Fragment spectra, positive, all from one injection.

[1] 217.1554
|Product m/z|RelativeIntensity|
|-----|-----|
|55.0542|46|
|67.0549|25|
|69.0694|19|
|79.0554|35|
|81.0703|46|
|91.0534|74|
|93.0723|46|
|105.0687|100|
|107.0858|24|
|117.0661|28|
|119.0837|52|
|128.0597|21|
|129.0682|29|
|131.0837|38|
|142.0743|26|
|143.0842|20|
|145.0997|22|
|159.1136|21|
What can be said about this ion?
The ion is C15H21O+. Retention 1599 s.
Peak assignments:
55.0542 C4H7+
67.0549 C5H7+
69.0694 C5H9+
79.0554 C6H7+
81.0703 C6H9+
91.0534 C7H7+
105.0687 C8H9+
107.0858 C8H11+
119.0837 C9H11+
143.0842 C11H11+

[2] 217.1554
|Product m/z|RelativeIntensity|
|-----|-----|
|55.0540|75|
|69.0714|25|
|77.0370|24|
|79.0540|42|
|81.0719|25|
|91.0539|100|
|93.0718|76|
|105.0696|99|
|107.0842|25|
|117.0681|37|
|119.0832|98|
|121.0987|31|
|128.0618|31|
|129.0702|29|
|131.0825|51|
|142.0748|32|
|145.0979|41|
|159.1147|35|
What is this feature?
The ion is C15H21O+. Retention 1588 s.
Peak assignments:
55.0540 C4H7+
77.0370 C6H5+
79.0540 C6H7+
91.0539 C7H7+
105.0696 C8H9+
107.0842 C8H11+
117.0681 C9H9+
159.1147 C12H15+

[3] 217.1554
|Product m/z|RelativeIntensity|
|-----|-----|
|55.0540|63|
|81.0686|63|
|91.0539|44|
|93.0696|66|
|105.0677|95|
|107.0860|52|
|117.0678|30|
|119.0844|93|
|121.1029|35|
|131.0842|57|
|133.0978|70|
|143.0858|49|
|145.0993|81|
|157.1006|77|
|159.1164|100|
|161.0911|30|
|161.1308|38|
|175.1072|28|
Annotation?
The ion is C15H21O+. Retention 1599 s.
Peak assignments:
55.0540 C4H7+
81.0686 C6H9+
91.0539 C7H7+
93.0696 C7H9+
107.0860 C8H11+
117.0678 C9H9+
119.0844 C9H11+
143.0858 C11H11+
157.1006 C12H13+
159.1164 C12H15+
161.1308 C12H17+

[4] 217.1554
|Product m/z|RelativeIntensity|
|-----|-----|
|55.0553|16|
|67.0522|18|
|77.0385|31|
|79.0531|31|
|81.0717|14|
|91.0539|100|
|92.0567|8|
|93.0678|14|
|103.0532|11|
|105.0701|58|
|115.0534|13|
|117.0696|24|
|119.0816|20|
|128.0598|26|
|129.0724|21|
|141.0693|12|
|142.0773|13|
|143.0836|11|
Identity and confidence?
The ion is C15H21O+. Retention 1600 s.
Peak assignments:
55.0553 C4H7+
77.0385 C6H5+
79.0531 C6H7+
91.0539 C7H7+
93.0678 C7H9+
103.0532 C8H7+
105.0701 C8H9+
115.0534 C9H7+
117.0696 C9H9+
143.0836 C11H11+

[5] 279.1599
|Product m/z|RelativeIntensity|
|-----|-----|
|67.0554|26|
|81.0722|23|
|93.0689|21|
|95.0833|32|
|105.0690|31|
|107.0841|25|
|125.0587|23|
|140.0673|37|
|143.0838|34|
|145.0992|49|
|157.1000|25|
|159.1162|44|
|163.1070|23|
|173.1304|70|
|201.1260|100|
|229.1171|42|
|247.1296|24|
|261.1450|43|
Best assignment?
The ion is C16H23O4+. Retention 1592 s.
Peak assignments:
67.0554 C5H7+
93.0689 C7H9+
105.0690 C8H9+
107.0841 C8H11+
125.0587 C7H9O2+
143.0838 C11H11+
157.1000 C12H13+
159.1162 C12H15+
173.1304 C13H17+
201.1260 C14H17O+
247.1296 C15H19O3+
261.1450 C16H21O3+
Possible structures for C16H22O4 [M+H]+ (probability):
COC12CC(C)=CCCC(C)C(=O)CC1=C(C)C(=O)O2 (0.10)
something else (0.90)

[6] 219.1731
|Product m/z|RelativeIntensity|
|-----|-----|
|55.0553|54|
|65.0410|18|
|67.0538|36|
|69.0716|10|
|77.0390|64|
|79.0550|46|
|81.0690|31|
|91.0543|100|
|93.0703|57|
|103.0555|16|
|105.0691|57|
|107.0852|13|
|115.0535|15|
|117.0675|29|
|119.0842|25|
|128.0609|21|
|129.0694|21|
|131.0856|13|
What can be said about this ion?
The ion is C15H23O+. Likely class: Prenol lipids. Retention 1586 s.
Peak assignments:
55.0553 C4H7+
67.0538 C5H7+
77.0390 C6H5+
79.0550 C6H7+
81.0690 C6H9+
91.0543 C7H7+
93.0703 C7H9+
105.0691 C8H9+
107.0852 C8H11+
115.0535 C9H7+
119.0842 C9H11+

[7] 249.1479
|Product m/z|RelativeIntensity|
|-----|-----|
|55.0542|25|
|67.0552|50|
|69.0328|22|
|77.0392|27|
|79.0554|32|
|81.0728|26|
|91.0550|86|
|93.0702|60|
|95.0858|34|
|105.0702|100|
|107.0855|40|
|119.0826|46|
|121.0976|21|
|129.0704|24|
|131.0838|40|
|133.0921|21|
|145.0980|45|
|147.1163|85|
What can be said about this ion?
Ion C15H21O3+, likely [M+H]+ of C15H20O3; structure open. Likely class: Prenol lipids. Retention 1594 s.
Peak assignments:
55.0542 C4H7+
67.0552 C5H7+
69.0328 C4H5O+
77.0392 C6H5+
91.0550 C7H7+
93.0702 C7H9+
95.0858 C7H11+
105.0702 C8H9+
107.0855 C8H11+
147.1163 C11H15+

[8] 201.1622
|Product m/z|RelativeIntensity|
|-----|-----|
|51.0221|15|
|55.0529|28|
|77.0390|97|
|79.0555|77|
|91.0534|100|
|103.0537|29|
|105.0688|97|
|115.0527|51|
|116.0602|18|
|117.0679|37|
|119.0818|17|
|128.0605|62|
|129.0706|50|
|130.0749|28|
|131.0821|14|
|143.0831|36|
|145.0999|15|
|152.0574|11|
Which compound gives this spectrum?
The ion is C15H21+. Retention 1576 s.
Peak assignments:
51.0221 C4H3+
55.0529 C4H7+
77.0390 C6H5+
91.0534 C7H7+
103.0537 C8H7+
105.0688 C8H9+
115.0527 C9H7+
117.0679 C9H9+

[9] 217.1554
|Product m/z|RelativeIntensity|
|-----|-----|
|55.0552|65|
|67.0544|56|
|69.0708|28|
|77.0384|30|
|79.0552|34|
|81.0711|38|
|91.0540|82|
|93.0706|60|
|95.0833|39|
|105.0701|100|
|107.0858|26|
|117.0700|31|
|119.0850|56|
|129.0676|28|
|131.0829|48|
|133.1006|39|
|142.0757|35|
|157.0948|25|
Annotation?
The ion is C15H21O+. Retention 1592 s.
Peak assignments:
55.0552 C4H7+
67.0544 C5H7+
69.0708 C5H9+
77.0384 C6H5+
79.0552 C6H7+
91.0540 C7H7+
93.0706 C7H9+
105.0701 C8H9+
107.0858 C8H11+
117.0700 C9H9+
119.0850 C9H11+

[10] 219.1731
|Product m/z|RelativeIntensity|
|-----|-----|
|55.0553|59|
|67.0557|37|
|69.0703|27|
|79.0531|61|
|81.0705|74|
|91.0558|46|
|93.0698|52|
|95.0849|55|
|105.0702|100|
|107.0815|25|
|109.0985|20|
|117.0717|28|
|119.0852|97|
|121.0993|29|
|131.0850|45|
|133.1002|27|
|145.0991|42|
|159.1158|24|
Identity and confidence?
The ion is C15H23O+. Retention 1598 s.
Peak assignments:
55.0553 C4H7+
69.0703 C5H9+
79.0531 C6H7+
81.0705 C6H9+
93.0698 C7H9+
95.0849 C7H11+
105.0702 C8H9+
119.0852 C9H11+
159.1158 C12H15+

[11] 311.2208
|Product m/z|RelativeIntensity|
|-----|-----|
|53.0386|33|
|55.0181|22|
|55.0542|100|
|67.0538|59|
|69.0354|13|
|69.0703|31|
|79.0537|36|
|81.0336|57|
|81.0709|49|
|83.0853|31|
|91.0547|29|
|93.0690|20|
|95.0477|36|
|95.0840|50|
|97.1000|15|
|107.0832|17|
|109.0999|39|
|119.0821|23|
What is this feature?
The ion is C18H31O4+. Retention 1605 s.
Peak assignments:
53.0386 C4H5+
55.0181 C3H3O+
55.0542 C4H7+
67.0538 C5H7+
69.0703 C5H9+
79.0537 C6H7+
81.0336 C5H5O+
81.0709 C6H9+
83.0853 C6H11+
91.0547 C7H7+
93.0690 C7H9+
95.0477 C6H7O+
95.0840 C7H11+
97.1000 C7H13+
109.0999 C8H13+

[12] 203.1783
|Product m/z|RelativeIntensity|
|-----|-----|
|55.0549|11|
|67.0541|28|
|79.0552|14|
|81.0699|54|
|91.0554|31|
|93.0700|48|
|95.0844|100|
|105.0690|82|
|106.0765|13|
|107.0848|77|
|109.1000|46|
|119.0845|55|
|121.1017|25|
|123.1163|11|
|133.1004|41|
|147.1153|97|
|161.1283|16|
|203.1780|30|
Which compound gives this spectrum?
The ion is C15H23+. Retention 1607 s.
Peak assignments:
55.0549 C4H7+
67.0541 C5H7+
79.0552 C6H7+
81.0699 C6H9+
93.0700 C7H9+
95.0844 C7H11+
105.0690 C8H9+
107.0848 C8H11+
109.1000 C8H13+
119.0845 C9H11+
123.1163 C9H15+
147.1153 C11H15+
203.1780 precursor

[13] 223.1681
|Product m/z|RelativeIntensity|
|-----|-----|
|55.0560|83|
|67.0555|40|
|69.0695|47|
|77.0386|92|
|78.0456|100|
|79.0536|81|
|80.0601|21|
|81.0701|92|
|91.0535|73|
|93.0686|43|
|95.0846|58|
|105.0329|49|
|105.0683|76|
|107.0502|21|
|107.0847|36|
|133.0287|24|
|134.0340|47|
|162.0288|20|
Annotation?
The ion is C14H23O2+. Retention 1609 s.
Peak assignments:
69.0695 C5H9+
77.0386 C6H5+
79.0536 C6H7+
81.0701 C6H9+
91.0535 C7H7+
93.0686 C7H9+
95.0846 C7H11+
105.0329 C7H5O+
105.0683 C8H9+
107.0502 C7H7O+
107.0847 C8H11+

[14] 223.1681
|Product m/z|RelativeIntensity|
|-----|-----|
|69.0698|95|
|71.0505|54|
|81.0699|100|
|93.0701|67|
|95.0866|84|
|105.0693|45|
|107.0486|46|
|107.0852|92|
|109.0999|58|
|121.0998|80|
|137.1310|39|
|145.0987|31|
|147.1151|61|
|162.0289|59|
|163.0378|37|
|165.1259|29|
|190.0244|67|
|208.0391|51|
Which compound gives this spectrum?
The ion is C14H23O2+. Retention 1608 s.
Peak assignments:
69.0698 C5H9+
81.0699 C6H9+
93.0701 C7H9+
95.0866 C7H11+
105.0693 C8H9+
107.0486 C7H7O+
107.0852 C8H11+
109.0999 C8H13+
137.1310 C10H17+
147.1151 C11H15+
165.1259 C11H17O+

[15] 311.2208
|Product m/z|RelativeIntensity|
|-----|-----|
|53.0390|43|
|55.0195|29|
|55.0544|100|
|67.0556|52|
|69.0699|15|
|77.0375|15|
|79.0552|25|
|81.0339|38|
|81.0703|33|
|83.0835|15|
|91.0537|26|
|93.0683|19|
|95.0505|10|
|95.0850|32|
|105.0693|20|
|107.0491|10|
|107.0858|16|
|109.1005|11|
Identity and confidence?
The ion is C18H31O4+. Retention 1605 s.
Peak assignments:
53.0390 C4H5+
55.0544 C4H7+
69.0699 C5H9+
77.0375 C6H5+
79.0552 C6H7+
81.0339 C5H5O+
81.0703 C6H9+
91.0537 C7H7+
93.0683 C7H9+
95.0850 C7H11+
105.0693 C8H9+
107.0491 C7H7O+
107.0858 C8H11+
109.1005 C8H13+
Possible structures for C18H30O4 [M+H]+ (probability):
Sterebin A, CC(=O)C=CC1C(C)(O)C(O)C(O)C2C(C)(C)CCCC21C (0.12)
something else (0.88)

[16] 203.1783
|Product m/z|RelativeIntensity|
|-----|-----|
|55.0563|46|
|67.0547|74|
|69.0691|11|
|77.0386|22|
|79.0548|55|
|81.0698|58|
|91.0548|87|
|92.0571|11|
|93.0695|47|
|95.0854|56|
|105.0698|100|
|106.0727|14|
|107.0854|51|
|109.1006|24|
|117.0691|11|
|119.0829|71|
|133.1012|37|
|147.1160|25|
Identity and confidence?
The ion is C15H23+. Retention 1608 s.
Peak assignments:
67.0547 C5H7+
69.0691 C5H9+
77.0386 C6H5+
79.0548 C6H7+
81.0698 C6H9+
91.0548 C7H7+
93.0695 C7H9+
95.0854 C7H11+
105.0698 C8H9+
107.0854 C8H11+
109.1006 C8H13+
117.0691 C9H9+
147.1160 C11H15+

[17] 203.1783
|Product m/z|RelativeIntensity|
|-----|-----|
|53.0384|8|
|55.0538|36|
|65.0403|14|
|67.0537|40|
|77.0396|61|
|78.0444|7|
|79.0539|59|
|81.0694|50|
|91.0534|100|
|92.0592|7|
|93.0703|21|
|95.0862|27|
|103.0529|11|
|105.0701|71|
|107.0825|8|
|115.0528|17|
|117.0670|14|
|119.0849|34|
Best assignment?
The ion is C15H23+. Retention 1608 s.
Peak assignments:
53.0384 C4H5+
55.0538 C4H7+
67.0537 C5H7+
77.0396 C6H5+
79.0539 C6H7+
81.0694 C6H9+
91.0534 C7H7+
93.0703 C7H9+
95.0862 C7H11+
103.0529 C8H7+
105.0701 C8H9+
119.0849 C9H11+

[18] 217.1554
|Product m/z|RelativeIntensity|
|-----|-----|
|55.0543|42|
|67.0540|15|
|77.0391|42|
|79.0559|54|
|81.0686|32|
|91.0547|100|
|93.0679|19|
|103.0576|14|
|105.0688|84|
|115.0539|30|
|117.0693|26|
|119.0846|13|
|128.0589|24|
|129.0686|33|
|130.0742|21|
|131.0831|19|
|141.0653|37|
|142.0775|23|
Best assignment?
The ion is C15H21O+. Retention 1592 s.
Peak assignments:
55.0543 C4H7+
67.0540 C5H7+
77.0391 C6H5+
81.0686 C6H9+
91.0547 C7H7+
93.0679 C7H9+
105.0688 C8H9+
115.0539 C9H7+
117.0693 C9H9+
119.0846 C9H11+

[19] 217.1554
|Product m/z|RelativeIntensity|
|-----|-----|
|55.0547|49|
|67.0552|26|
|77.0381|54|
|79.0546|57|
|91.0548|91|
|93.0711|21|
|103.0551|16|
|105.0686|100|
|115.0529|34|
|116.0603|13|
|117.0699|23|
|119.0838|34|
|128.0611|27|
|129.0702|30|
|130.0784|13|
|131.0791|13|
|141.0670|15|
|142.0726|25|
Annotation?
The ion is C15H21O+. Retention 1588 s.
Peak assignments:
55.0547 C4H7+
67.0552 C5H7+
77.0381 C6H5+
79.0546 C6H7+
91.0548 C7H7+
103.0551 C8H7+
105.0686 C8H9+
115.0529 C9H7+
117.0699 C9H9+
119.0838 C9H11+

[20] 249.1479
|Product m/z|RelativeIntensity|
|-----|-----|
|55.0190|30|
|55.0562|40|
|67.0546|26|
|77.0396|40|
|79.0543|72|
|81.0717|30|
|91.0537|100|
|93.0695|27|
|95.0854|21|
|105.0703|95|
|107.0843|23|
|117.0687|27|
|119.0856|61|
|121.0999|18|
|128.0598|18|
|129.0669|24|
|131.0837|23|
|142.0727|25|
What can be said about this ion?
Ion C15H21O3+, likely [M+H]+ of C15H20O3; structure open. Likely class: Prenol lipids. Retention 1594 s.
Peak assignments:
55.0190 C3H3O+
67.0546 C5H7+
77.0396 C6H5+
79.0543 C6H7+
91.0537 C7H7+
93.0695 C7H9+
95.0854 C7H11+
105.0703 C8H9+
107.0843 C8H11+
117.0687 C9H9+
119.0856 C9H11+

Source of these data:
Species: Sarcandra hainanensis
Mass spectrometer: 6520B Q-TOF LC/MS
Preparation in this study: Plant extract analysed by UPLC-MS/MS on an Agilent 6520B Q-TOF in positive mode, with separate acquisitions for precursor ranges 200-400, 400-600 and 600-1000.
Material: plant extract
Data set: UPLC-MS/MS data of Sarcandra hainanensis extract
MassIVE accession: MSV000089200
